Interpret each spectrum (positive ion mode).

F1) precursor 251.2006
121.1012 32 C9H13+ (C7H14O2 lost)
123.0805 46 C8H11O+ (C8H16O lost)
151.1119 100 C10H15O+ (C6H12O lost)
251.2003 96 precursor
Identity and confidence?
Composition C16H27O2+; not identified further. Confidence 0.97. Eluted at 85 s. Collision energy 30.

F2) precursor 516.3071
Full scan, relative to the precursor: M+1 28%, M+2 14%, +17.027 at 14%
59.0604 4
67.0894 3
88.1116 6 C5H14N+
102.1275 16 C6H16N+
104.1068 4
119.0863 4 C9H11+
125.8686 3
184.0732 100 C5H15NO4P+
438.0976 3
513.4533 3
Annotation?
Fragments are those of a lysophosphatidylcholine. Mass fits LPC 18:4, C26H46NO7P, as [M+H]+. The chain is known only by its carbons and double bonds. Eluted at 84 s. Collision energy 30.

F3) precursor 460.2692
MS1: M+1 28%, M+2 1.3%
69.0333 2
119.0854 100 C9H11+
129.0544 4 C6H9O3+
133.0647 2
135.0803 30 C9H11O+
147.0650 4
281.1383 3
415.2111 3
Annotation?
The ion is best explained as C26H38NO6+. Eluted at 83 s. Collision energy 30.

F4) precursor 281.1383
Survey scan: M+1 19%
57.0335 10 C3H5O+
69.0334 20 C4H5O+
83.0490 15 C5H7O+ (C10H14O4 lost)
85.0284 10 C4H5O2+ (C11H16O3 lost)
104.9925 9
107.0853 24 C8H11+ (C7H10O5 lost)
111.0441 10 C6H7O2+ (C9H14O3 lost)
113.0596 9 C6H9O2+ (C9H12O3 lost)
133.0648 9 C9H9O+ (C6H12O4 lost)
135.0803 100 C9H11O+ (C6H10O4 lost)
What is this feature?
Composition C15H21O5+; not identified further. Confidence 1.00. Eluted at 77 s. Collision energy 30.
Ranked candidates for C15H22O6 [M+H-H2O]+: Cc1ccc(C2OC(CO)C(O)C(C(O)CO)O2)cc1C: 0.27; Cc1ccc(C2OCC(O)C(C(O)C(O)CO)O2)cc1C: 0.09; Cc1ccc(C2OCC(O)C(C(O)C(O)CO)O2)c(C)c1: 0.07; none of these: 0.57

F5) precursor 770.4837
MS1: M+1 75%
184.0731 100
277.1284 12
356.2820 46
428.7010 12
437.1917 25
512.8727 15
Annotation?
No confident match or formula. Eluted at 72 s. Collision energy 30.

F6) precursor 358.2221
79.1015 21
85.0285 44 C4H5O2+
88.1122 28 C5H14N+
103.0384 25 C4H7O3+
118.8604 25
144.1022 100 C7H14NO2+
200.7624 25
Annotation?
Fragments are those of a acylcarnitine. Mass fits CAR 11:2;O2, C18H31NO6, as [M+H]+. Eluted at 72 s. Collision energy 30.

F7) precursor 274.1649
101.0594 30 C5H9O2+ (C8H15NO3 lost)
109.0642 32 C7H9O+ (C6H15NO4 lost)
111.0796 36 C7H11O+ (C6H13NO4 lost)
113.0593 52 C6H9O2+ (C7H15NO3 lost)
146.9685 28
173.1301 30
183.1393 33
193.1232 65
221.1178 35 C13H17O3+ (2 H2O + NH3 lost)
239.1283 100 C13H19O4+ (H2O + NH3 lost)
What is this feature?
Likely formula C13H20O5 ([M+NH4]+, ion C13H24NO5+). Confidence 0.92. Eluted at 81 s. Collision energy 30.

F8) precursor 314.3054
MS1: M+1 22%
102.0913 100
137.1658 28
149.0601 99
174.1850 34 C10H24NO+ (C9H16O lost)
214.2170 51 C13H28NO+ (C6H12O lost)
215.2195 48
Best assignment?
Composition C19H40NO2+; not identified further. Confidence 0.95. Eluted at 76 s. Collision energy 30.

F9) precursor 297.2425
107.0850 32 C8H11+ (C10H22O3 lost)
109.1011 38 C8H13+ (C10H20O3 lost)
123.0798 34 C8H11O+ (C10H22O2 lost)
127.1116 100 C8H15O+ (C10H18O2 lost)
129.0911 29 C7H13O2+ (C11H20O lost)
135.1169 38 C10H15+ (C8H18O3 lost)
151.1107 26 C10H15O+ (C8H18O2 lost)
153.1276 51 C10H17O+ (C8H16O2 lost)
236.2070 23
279.2307 56 C18H31O2+ (H2O lost)
Which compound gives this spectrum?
Composition C18H33O3+; not identified further. Confidence 0.99. Eluted at 88 s. Collision energy 30.
Ranked candidates for C18H32O3 [M+H]+: CCCCCCCC(=O)OC1CC2CCC1(C)OC2(C)C: 0.29; octanoyl dec-9-enoate, C=CCCCCCCCC(=O)OC(=O)CCCCCCC: 0.09; none of these: 0.62

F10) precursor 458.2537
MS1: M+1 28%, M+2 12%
69.0334 3
88.1119 2
107.0855 2
119.0853 100 C9H11+
120.0890 3
129.0543 5 C6H9O3+
135.0803 28 C9H11O+
147.0652 3
281.1389 3
Annotation?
Precursor ion composition C26H36NO6+; no structure assigned. Eluted at 77 s. Collision energy 30.

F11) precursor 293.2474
109.1008 100 C8H13+ (C11H20O2 lost)
121.1009 79 C9H13+ (C10H20O2 lost)
135.1169 71 C10H15+ (C9H18O2 lost)
153.1267 72 C10H17O+ (C9H16O lost)
Best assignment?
Composition C19H33O2+; not identified further. Confidence 0.99. Eluted at 79 s. Collision energy 30.
Ranked candidates for C19H32O2 [M+H]+: CC(=O)OCCCC(C)C1CCC(C)C2CCC(C)=CC21: 0.16; Androstane-3,17-diol, CC12CCC3C(CCC4CC(O)CCC43C)C1CCC2O: 0.05; none of these: 0.79

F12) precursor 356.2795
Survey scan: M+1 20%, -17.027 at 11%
60.0807 15 C3H10N+
85.0282 71 C4H5O2+
88.1120 9 C5H14N+
124.1623 5
157.0497 17 C7H9O4+ (C13H29N lost)
177.1634 10 C13H21+ (C7H17NO4 lost)
195.1745 8 C13H23O+ (C7H15NO3 lost)
356.2796 100 precursor
What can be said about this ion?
Composition C20H38NO4+; not identified further. Confidence 1.00. Eluted at 76 s. Collision energy 30.

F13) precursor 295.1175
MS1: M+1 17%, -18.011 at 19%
97.0283 5 C5H5O2+ (C10H14O4 lost)
99.0442 4 C5H7O2+ (C10H12O4 lost)
109.1011 3
112.0158 3
127.0384 4 C6H7O3+ (C9H12O3 lost)
133.0646 100 C9H9O+ (C6H10O5 lost)
135.1177 3
149.0235 15 C8H5O3+ (C7H14O3 lost)
151.0756 8 C9H11O2+ (C6H8O4 lost)
277.2154 3
Best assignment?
Composition C15H19O6+; not identified further. Confidence 0.99. Eluted at 71 s. Collision energy 30.

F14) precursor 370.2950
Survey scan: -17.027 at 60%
57.9306 23
85.0283 45 C4H5O2+
88.1118 100 C5H14N+
99.0440 66 C5H7O2+
148.1149 31
162.9279 27
343.0687 27
370.2928 89 precursor
What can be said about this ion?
Composition C21H40NO4+; not identified further. Confidence 0.94. Eluted at 78 s. Collision energy 30.

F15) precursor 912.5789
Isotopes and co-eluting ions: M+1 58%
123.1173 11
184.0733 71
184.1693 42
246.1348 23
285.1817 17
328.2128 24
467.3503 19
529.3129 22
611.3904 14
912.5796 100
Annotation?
Unassigned. Eluted at 78 s. Collision energy 30.

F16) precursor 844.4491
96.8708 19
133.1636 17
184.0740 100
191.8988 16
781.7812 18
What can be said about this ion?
No annotation. Eluted at 75 s. Collision energy 30.

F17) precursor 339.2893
83.0851 76 C6H11+
95.0854 66 C7H11+
114.9960 65
123.1166 100 C9H15+
149.1316 92 C11H17+ (C10H22O3 lost)
Identity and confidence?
Composition C21H39O3+; not identified further. Confidence 0.97. Eluted at 87 s. Collision energy 30.

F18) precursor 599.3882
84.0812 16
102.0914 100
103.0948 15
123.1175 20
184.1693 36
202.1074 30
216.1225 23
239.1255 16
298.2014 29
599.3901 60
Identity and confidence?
Unknown. Eluted at 73 s. Collision energy 30.

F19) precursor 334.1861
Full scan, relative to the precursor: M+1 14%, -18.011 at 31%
57.0336 27 C3H5O+
95.0856 38 C7H11+
97.0649 100 C6H9O+
99.0435 25 C5H7O2+
101.0597 77 C5H9O2+
111.0801 27 C7H11O+
113.0598 55 C6H9O2+
115.0755 25 C6H11O2+
123.0804 44 C8H11O+
169.0868 29
Best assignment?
Composition C15H28NO7+; not identified further. Confidence 0.97. Eluted at 86 s. Collision energy 30.

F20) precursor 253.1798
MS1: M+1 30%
57.0699 37 C4H9+ (C11H16O3 lost)
109.1015 37 C8H13+ (C7H12O3 lost)
120.0551 33
123.0798 49 C8H11O+ (C7H14O2 lost)
141.0912 38 C8H13O2+ (C7H12O lost)
153.1273 44 C10H17O+ (C5H8O2 lost)
155.1062 38 C9H15O2+ (C6H10O lost)
253.1808 100 precursor
Identity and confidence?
Composition C15H25O3+; not identified further. Confidence 0.93. Eluted at 79 s. Collision energy 30.
Ranked candidates for C15H24O3 [M+H]+: CCC(C)C(=O)OCC(=O)C1(C)CC=CC1(C)C: 0.08; CC(C)CC(=O)OCC(=O)C1(C)CC=CC1(C)C: 0.03; VLP T, CCC(C)CCCCc1cc(OC)c(C)c(=O)o1: 0.03; none of these: 0.86

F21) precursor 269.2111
69.0700 75 C5H9+
109.1010 77 C8H13+ (C8H16O3 lost)
121.1018 68 C9H13+ (C7H16O3 lost)
123.1167 85 C9H15+ (C7H14O3 lost)
137.1328 100 C10H17+ (C6H12O3 lost)
Which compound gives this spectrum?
Composition C16H29O3+; not identified further. Confidence 0.97. Eluted at 78 s. Collision energy 30.

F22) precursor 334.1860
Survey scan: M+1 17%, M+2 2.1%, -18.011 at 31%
69.0698 19 C5H9+
97.0646 100 C6H9O+
99.0445 22 C5H7O2+
101.0597 47 C5H9O2+
113.0597 64 C6H9O2+
115.0754 28 C6H11O2+
123.0796 26 C8H11O+
131.0705 30 C6H11O3+
149.0605 26
234.1494 22 C14H20NO2+ (CH8O5 lost)
Annotation?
Composition C15H28NO7+; not identified further. Confidence 0.97. Eluted at 80 s. Collision energy 30.

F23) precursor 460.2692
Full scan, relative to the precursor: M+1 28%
69.0335 3
111.0437 2
119.0854 100 C9H11+
129.0545 4 C6H9O3+
135.0803 30 C9H11O+
147.0652 3
281.1381 4
415.2119 4 C24H31O6+ (C2H7N lost)
Which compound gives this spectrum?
Level 4: C26H38NO6+. Eluted at 77 s. Collision energy 30.

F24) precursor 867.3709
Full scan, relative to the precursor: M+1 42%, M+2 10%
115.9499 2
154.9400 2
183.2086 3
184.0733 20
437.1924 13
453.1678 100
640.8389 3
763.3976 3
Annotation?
No confident match or formula. Eluted at 76 s. Collision energy 30.

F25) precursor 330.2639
88.1115 76 C5H14N+
113.0957 100 C7H13O+
127.0757 53 C7H11O2+
153.1280 64 C10H17O+ (C8H19NO3 lost)
What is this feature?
Composition C18H36NO4+; not identified further. Confidence 0.97. Eluted at 77 s. Collision energy 30.

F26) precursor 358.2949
85.0283 18 C4H5O2+
88.1122 30 C5H14N+
104.0703 15 C4H10NO2+
123.1167 60 C9H15+
144.1018 100 C7H14NO2+
144.1387 24 C8H18NO+
What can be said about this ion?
Composition C20H40NO4+; not identified further. Likely class: Fatty Acyls. Confidence 0.98. Eluted at 69 s. Collision energy 30.

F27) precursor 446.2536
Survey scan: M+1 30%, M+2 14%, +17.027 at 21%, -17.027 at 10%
60.0808 5
74.0614 3
88.1122 9
111.0439 5 C6H7O2+
113.0593 6 C6H9O2+
119.0854 100 C9H11+
129.0546 6 C6H9O3+
133.1012 4
135.0802 41 C9H11O+
415.2106 5 C24H31O6+ (CH5N lost)
Best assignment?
Composition C25H36NO6+; not identified further. Confidence 1.00. Eluted at 77 s. Collision energy 30.

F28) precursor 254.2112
100.1121 81 C6H14N+ (C9H14O2 lost)
155.1062 100 C9H15O2+ (C6H13N lost)
193.0832 16
254.2112 44 precursor
Best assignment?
Composition C15H28NO2+; not identified further. Confidence 0.98. Eluted at 75 s. Collision energy 30.

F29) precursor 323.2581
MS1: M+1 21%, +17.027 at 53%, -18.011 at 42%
109.1015 88 C8H13+
121.1009 60 C9H13+
123.0795 75 C8H11O+
123.1170 100 C9H15+
135.1169 91 C10H15+ (C10H20O3 lost)
149.1319 71 C11H17+ (C9H18O3 lost)
Identity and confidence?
Composition C20H35O3+; not identified further. Confidence 0.99. Eluted at 78 s. Collision energy 30.

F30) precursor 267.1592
109.0648 99 C7H9O+ (C8H14O3 lost)
121.1008 100 C9H13+ (C6H10O4 lost)
139.0754 83 C8H11O2+ (C7H12O2 lost)
What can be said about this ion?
Composition C15H23O4+; not identified further. Confidence 0.98. Eluted at 82 s. Collision energy 30.

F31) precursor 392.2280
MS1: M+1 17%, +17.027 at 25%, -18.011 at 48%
88.1119 56 C5H14N+
97.0650 77 C6H9O+
101.0597 74 C5H9O2+
102.0911 83 C5H12NO+
116.1069 100 C6H14NO+
123.1161 50 C9H15+
149.0235 51 C8H5O3+
Identity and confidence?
Ion formula probably C18H34NO8+. Confidence 0.74. Eluted at 78 s. Collision energy 30.

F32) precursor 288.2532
62.0600 34 C2H8NO+
88.0758 44 C4H10NO+
97.0645 18 C6H9O+ (C10H25NO2 lost)
99.0439 20 C5H7O2+ (C11H27NO lost)
106.0863 100 C4H12NO2+ (C12H22O lost)
113.0596 21 C6H9O2+ (C10H25NO lost)
219.1380 38
240.1629 29
270.2429 58 C16H32NO2+ (H2O lost)
Annotation?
[M+H]+ of C16H33NO3: Lauryl diethanolamide, CCCCCCCCCCCC(=O)N(CCO)CCO, or an isomer much like it. Likely class: Fatty Acyls. Confidence 0.96. Eluted at 81 s. Collision energy 30.
Ranked candidates for C16H33NO3 [M+H]+: Lauryl diethanolamide, CCCCCCCCCCCC(=O)N(CCO)CCO: 0.96; none of these: 0.04

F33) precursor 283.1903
83.0487 97 C5H7O+
97.0645 24 C6H9O+ (C10H18O3 lost)
111.0816 22
113.0959 17 C7H13O+ (C9H14O3 lost)
115.0751 100 C6H11O2+ (C10H16O2 lost)
123.1171 18 C9H15+ (C7H12O4 lost)
135.0815 20
137.1330 17 C10H17+ (C6H10O4 lost)
183.1385 43 C11H19O2+ (C5H8O2 lost)
265.2166 27
Best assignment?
Composition C16H27O4+; not identified further. Confidence 0.95. Eluted at 74 s. Collision energy 30.

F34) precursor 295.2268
69.0698 54 C5H9+
108.9083 48
109.1007 69 C8H13+ (C10H18O3 lost)
123.0802 100 C8H11O+ (C10H20O2 lost)
123.1168 74 C9H15+ (C9H16O3 lost)
133.0645 92 C9H9O+ (C9H22O2 lost)
149.1330 48 C11H17+ (C7H14O3 lost)
277.2142 54
295.2283 66 precursor
Annotation?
Composition C18H31O3+; not identified further. Confidence 0.98. Eluted at 80 s. Collision energy 30.

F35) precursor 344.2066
60.0808 37 C3H10N+
85.0282 100 C4H5O2+
90.0566 32
What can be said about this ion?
Composition C17H30NO6+; not identified further. Confidence 0.91. Eluted at 70 s. Collision energy 30.

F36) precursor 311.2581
95.0850 95 C7H11+
109.1012 100 C8H13+
111.0800 77 C7H11O+
113.0960 76 C7H13O+ (C12H22O2 lost)
123.0797 81 C8H11O+ (C11H24O2 lost)
137.1325 69 C10H17+ (C9H18O3 lost)
169.9323 80
249.2730 76
What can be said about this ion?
Composition C19H35O3+; not identified further. Confidence 0.97. Eluted at 79 s. Collision energy 30.

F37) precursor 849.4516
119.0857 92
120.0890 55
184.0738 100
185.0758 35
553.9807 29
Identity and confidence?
No confident match or formula. Eluted at 77 s. Collision energy 30.

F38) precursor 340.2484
55.0177 40 C3H3O+
81.0699 30 C6H9+
83.0856 33 C6H11+
99.0805 100 C6H11O+
171.1014 62 C9H15O3+ (C10H19NO lost)
What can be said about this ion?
Composition C19H34NO4+; not identified further. Confidence 0.96. Eluted at 70 s. Collision energy 30.

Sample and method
Sample origin: Caenorhabditis elegans
Instrument: Thermo Orbitrap ID-X Tribrid
This injection: time: day 1 adult; method: positive mode lipidomics, C18; genotype: wild type; material: whole worms (day 1 adults); medium: NGM plates with OP50, 51 mM NaCl; chromatography: Reversed phase; Thermo Accucore Vanquish C18+ UHPLC (100 x 2.1mm, 1.5um)
Project: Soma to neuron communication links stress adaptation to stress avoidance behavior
